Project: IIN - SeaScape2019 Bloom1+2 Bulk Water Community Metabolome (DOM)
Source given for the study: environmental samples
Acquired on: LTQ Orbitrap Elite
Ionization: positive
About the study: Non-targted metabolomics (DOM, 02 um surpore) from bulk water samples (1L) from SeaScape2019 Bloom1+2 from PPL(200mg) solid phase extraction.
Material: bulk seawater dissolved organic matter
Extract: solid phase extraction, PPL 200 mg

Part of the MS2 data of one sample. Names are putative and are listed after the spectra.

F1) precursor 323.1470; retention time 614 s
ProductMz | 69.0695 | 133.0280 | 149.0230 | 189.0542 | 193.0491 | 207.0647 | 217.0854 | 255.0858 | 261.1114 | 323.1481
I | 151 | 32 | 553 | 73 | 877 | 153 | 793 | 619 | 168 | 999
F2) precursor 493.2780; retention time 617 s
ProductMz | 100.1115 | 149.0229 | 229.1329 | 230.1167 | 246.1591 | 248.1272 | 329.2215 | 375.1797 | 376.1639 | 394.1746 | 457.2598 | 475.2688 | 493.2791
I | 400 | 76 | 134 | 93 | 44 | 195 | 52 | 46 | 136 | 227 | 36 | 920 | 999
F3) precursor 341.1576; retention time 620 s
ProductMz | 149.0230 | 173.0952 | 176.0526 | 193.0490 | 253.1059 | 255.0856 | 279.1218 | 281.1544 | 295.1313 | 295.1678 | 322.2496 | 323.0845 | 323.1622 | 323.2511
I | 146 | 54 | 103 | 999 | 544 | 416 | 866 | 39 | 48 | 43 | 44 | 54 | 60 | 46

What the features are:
F1 (323.1470): Ion formula C17H23O6+; adduct and structure open. Likely class: Benzene and substituted derivatives.
Peak assignments: 69.0695 = C5H9+; 149.0230 = C8H5O3+; 189.0542 = C11H9O3+; 193.0491 = C10H9O4+; 207.0647 = C11H11O4+; 217.0854 = C13H13O3+; 255.0858 = C12H15O6+ (loss of C5H8); 261.1114 = C15H17O4+ (loss of C2H6O2); 323.1481 = precursor
F2 (493.2780): Likely formula C28H36N4O4 ([M+H]+, ion C28H37N4O4+). Likely class: Benzene and substituted derivatives. (p = 0.94).
Chance of each structure for C28H36N4O4 [M+H]+: O=C1NCCCCCCNC(=O)c2cccc(c2)C(=O)NCCCCCCNC(=O)c2cccc1c2 22%; O=C1NCCCCCCNC(=O)c2ccc(cc2)C(=O)NCCCCCCNC(=O)c2ccc1cc2 6%; other 72%
Peak assignments: 100.1115 = C6H14N+; 149.0229 = C8H5O3+; 229.1329 = C14H17N2O+; 230.1167 = C14H16NO2+; 246.1591 = C14H20N3O+; 248.1272 = C14H18NO3+; 329.2215 = C20H29N2O2+; 375.1797 = C22H23N4O2+; 376.1639 = C22H22N3O3+; 394.1746 = C22H24N3O4+ (loss of C6H13N); 475.2688 = C28H35N4O3+ (loss of H2O); 493.2791 = precursor
F3 (341.1576): Likely formula C17H24O7 ([M+H]+, ion C17H25O7+). Likely class: Benzene and substituted derivatives.
Peak assignments: 149.0230 = C8H5O3+; 173.0952 = C12H13O+; 193.0490 = C10H9O4+; 253.1059 = C13H17O5+ (loss of C4H8O2); 255.0856 = C12H15O6+ (loss of C5H10O); 279.1218 = C15H19O5+ (loss of C2H6O2)
